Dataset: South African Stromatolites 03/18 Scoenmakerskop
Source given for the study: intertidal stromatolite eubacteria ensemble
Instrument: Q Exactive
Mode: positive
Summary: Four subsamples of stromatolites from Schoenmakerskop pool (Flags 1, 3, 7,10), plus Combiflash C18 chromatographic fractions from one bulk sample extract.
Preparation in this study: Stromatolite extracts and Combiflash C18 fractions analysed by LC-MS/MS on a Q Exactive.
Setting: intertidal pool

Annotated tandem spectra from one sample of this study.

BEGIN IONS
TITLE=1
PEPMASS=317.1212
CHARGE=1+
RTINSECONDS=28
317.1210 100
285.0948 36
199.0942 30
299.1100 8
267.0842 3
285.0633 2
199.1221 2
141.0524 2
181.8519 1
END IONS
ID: Ion C12H22NaO8+, likely [M+Na]+ of C12H22O8; structure open. Estimated probability 0.95.
Peak assignments: 141.0524 = C5H10NaO3+ (C7H12O5 lost); 199.0942 = C8H16NaO4+ (C4H6O4 lost); 285.0948 = C11H18NaO7+ (CH4O lost); 299.1100 = C12H20NaO7+ (H2O lost); 317.1210 = C12H22NaO8+ precursor

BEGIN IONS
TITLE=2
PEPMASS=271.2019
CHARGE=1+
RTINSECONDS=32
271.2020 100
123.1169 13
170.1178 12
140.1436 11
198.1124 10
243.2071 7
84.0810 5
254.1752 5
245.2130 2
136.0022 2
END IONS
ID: Ion C14H27N2O3+, likely [M+H]+ of C14H26N2O3; structure open. Estimated probability 0.95.
Peak assignments: 84.0810 = C5H10N+ (C9H17NO3 lost); 123.1169 = C9H15+ (C5H12N2O3 lost); 140.1436 = C9H18N+ (C5H9NO3 lost); 170.1178 = C9H16NO2+ (C5H11NO lost); 198.1124 = C10H16NO3+ (C4H11N lost); 243.2071 = C13H27N2O2+ (CO lost); 254.1752 = C14H24NO3+ (NH3 lost); 271.2020 = C14H27N2O3+ precursor
Chance of each structure for C14H26N2O3 [M+H]+: CC1(C)CC(N(C=O)CCCC(=O)O)CC(C)(C)N1 (in silico), p=16%; CC1(C)CC(NC(=O)CCCC(=O)O)CC(C)(C)N1, p=5%; other, p=79%

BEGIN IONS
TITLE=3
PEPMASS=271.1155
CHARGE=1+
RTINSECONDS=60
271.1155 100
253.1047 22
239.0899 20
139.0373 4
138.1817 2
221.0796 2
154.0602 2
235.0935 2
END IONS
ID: Ion C11H20NaO6+, likely [M+Na]+ of C11H20O6; structure open. Estimated probability 0.93.
Peak assignments: 139.0373 = C5H8NaO3+ (C6H12O3 lost); 239.0899 = C10H16NaO5+ (CH4O lost); 253.1047 = C11H18NaO5+ (H2O lost); 271.1155 = C11H20NaO6+ precursor

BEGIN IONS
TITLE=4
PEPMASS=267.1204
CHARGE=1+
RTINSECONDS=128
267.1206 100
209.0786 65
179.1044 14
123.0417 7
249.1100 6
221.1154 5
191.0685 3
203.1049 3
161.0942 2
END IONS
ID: Ion C12H20NaO5+, likely [M+Na]+ of C12H20O5; structure open. Estimated probability 0.91.
Peak assignments: 123.0417 = C5H8NaO2+ (C7H12O3 lost); 179.1044 = C9H16NaO2+ (C3H4O3 lost); 191.0685 = C9H12NaO3+ (C3H8O2 lost); 203.1049 = C11H16NaO2+ (CH2O2 + H2O lost); 209.0786 = C9H14NaO4+ (C3H6O lost); 221.1154 = C11H18NaO3+ (CH2O2 lost); 249.1100 = C12H18NaO4+ (H2O lost); 267.1206 = C12H20NaO5+ precursor

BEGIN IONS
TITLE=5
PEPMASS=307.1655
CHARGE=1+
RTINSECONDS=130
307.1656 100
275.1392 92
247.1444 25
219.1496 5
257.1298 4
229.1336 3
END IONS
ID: Ion C16H23N2O4+, likely [M+H]+ of C16H22N2O4; structure open. Estimated probability 0.74.
Peak assignments: 219.1496 = C13H19N2O+ (C3H4O3 lost); 247.1444 = C14H19N2O2+ (C2H4O2 lost); 275.1392 = C15H19N2O3+ (CH4O lost); 307.1656 = C16H23N2O4+ precursor

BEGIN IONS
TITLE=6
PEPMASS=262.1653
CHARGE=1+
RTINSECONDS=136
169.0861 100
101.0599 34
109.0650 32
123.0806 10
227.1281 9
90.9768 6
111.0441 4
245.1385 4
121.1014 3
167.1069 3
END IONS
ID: Ion C12H24NO5+, likely [M+NH4]+ of C12H20O5; structure open. Estimated probability 0.97.
Peak assignments: 101.0599 = C5H9O2+ (C7H15NO3 lost); 109.0650 = C7H9O+ (C5H15NO4 lost); 111.0441 = C6H7O2+ (C6H17NO3 lost); 123.0806 = C8H11O+ (C4H13NO4 lost); 169.0861 = C9H13O3+ (C3H11NO2 lost); 227.1281 = C12H19O4+ (H2O + NH3 lost); 245.1385 = C12H21O5+ (NH3 lost)

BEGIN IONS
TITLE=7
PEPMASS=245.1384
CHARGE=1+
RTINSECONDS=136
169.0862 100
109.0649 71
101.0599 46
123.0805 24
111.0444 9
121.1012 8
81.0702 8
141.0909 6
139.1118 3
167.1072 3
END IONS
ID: The ion is C12H21O5+. Estimated probability 0.98.
Peak assignments: 81.0702 = C6H9+ (C6H12O5 lost); 101.0599 = C5H9O2+ (C7H12O3 lost); 109.0649 = C7H9O+ (C5H12O4 lost); 111.0444 = C6H7O2+ (C6H14O3 lost); 121.1012 = C9H13+ (C3H8O5 lost); 123.0805 = C8H11O+ (C4H10O4 lost); 141.0909 = C8H13O2+ (C4H8O3 lost); 169.0862 = C9H13O3+ (C3H8O2 lost)

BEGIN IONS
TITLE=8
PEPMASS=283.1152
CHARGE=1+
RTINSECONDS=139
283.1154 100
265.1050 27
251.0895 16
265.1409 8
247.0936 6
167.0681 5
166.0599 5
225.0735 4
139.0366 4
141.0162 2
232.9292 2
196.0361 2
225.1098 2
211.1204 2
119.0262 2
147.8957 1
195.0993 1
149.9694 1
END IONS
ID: Ion C12H20NaO6+, likely [M+Na]+ of C12H20O6; structure open. Estimated probability 0.95.
Peak assignments: 139.0366 = C5H8NaO3+ (C7H12O3 lost); 141.0162 = C4H6NaO4+ (C8H14O2 lost); 167.0681 = C7H12NaO3+ (C5H8O3 lost); 195.0993 = C9H16NaO3+ (C3H4O3 lost); 225.0735 = C9H14NaO5+ (C3H6O lost); 225.1098 = C10H18NaO4+ (C2H2O2 lost); 251.0895 = C11H16NaO5+ (CH4O lost); 265.1050 = C12H18NaO5+ (H2O lost); 283.1154 = C12H20NaO6+ precursor
